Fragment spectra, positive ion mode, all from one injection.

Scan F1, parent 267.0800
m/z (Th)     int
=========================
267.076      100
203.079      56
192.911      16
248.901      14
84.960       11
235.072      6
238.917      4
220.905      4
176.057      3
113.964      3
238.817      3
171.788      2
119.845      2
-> Unknown. Observed at 2.8 min.

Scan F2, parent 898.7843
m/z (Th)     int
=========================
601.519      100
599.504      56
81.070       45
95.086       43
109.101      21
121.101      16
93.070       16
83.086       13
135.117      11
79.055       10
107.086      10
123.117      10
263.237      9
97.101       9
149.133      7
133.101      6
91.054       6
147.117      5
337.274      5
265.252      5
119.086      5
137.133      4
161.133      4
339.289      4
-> [M+NH4]+ of TG 54:5, C57H100O6 (rule-based lipid annotation). Sum composition; the individual chains are not resolved. Observed at 20.3 min.
Peak formulas, by exact mass: 79.055 = C6H7+ | 81.070 = C6H9+ | 83.086 = C6H11+ | 91.054 = C7H7+ | 93.070 = C7H9+ | 95.086 = C7H11+ | 97.101 = C7H13+ | 107.086 = C8H11+ | 109.101 = C8H13+ | 119.086 = C9H11+ | 121.101 = C9H13+ | 123.117 = C9H15+ | 133.101 = C10H13+ | 135.117 = C10H15+ | 137.133 = C10H17+ | 147.117 = C11H15+ | 149.133 = C11H17+ | 161.133 = C12H17+ | 263.237 = C18H31O+ | 265.252 = C18H33O+ | 337.274 = C21H37O3+ | 339.289 = C21H39O3+ | 599.504 = C39H67O4+ | 601.519 = C39H69O4+

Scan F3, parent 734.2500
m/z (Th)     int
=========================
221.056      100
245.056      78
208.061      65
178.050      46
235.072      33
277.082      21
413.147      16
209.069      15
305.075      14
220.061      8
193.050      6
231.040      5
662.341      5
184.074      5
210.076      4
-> No confident match or formula. Observed at 19.9 min.

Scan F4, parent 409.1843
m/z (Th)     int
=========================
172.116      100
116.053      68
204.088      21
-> No annotation. Observed at 19.7 min.

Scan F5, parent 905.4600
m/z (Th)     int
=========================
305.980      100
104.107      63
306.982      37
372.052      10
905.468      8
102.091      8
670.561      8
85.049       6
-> Unassigned. Observed at 20.1 min.

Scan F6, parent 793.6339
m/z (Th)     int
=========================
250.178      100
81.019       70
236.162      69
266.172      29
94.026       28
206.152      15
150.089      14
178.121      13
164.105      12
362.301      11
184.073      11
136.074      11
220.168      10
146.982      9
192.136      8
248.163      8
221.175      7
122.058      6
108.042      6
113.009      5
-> Unknown. Observed at 19.5 min.

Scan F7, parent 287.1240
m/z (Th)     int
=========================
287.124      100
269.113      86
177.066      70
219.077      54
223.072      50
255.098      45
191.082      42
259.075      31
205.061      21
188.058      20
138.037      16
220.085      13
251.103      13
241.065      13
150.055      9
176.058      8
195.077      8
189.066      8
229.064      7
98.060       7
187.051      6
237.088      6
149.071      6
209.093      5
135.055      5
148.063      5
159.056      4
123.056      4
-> Likely formula C12H18N2O6 ([M+H]+, ion C12H19N2O6+). Observed at 3.2 min.
Peak formulas, by exact mass: 98.060 = C5H8NO+ | 123.056 = C6H7N2O+ | 135.055 = C7H7N2O+ | 149.071 = C8H9N2O+ | 150.055 = C8H8NO2+ | 159.056 = C9H7N2O+ | 177.066 = C9H9N2O2+ | 187.051 = C10H7N2O2+ | 188.058 = C10H8N2O2+• | 189.066 = C10H9N2O2+ loss of C2H10O4 | 191.082 = C10H11N2O2+ loss of C2H8O4 | 195.077 = C9H11N2O3+ loss of C3H8O3 | 205.061 = C10H9N2O3+ loss of C2H10O3 | 209.093 = C10H13N2O3+ loss of C2H6O3 | 219.077 = C11H11N2O3+ loss of CH8O3 | 220.085 = C11H12N2O3+• | 223.072 = C10H11N2O4+ loss of C2H8O2 | 237.088 = C11H13N2O4+ loss of CH6O2 | 251.103 = C12H15N2O4+ loss of 2 H2O | 255.098 = C11H15N2O5+ loss of CH4O | 269.113 = C12H17N2O5+ loss of H2O | 287.124 = C12H19N2O6+ precursor

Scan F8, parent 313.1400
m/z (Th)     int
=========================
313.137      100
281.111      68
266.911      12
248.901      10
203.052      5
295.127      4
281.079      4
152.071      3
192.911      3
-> No annotation. Observed at 3.1 min.

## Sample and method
Source: Fusarium culmorum and Serratia plymuthica
Instrument: Q-Exactive
Preparation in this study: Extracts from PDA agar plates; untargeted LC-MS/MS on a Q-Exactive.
Medium: PDA agar
Treatment: co-culture interaction zone
Data set: Fusarium - Serratia Interaction
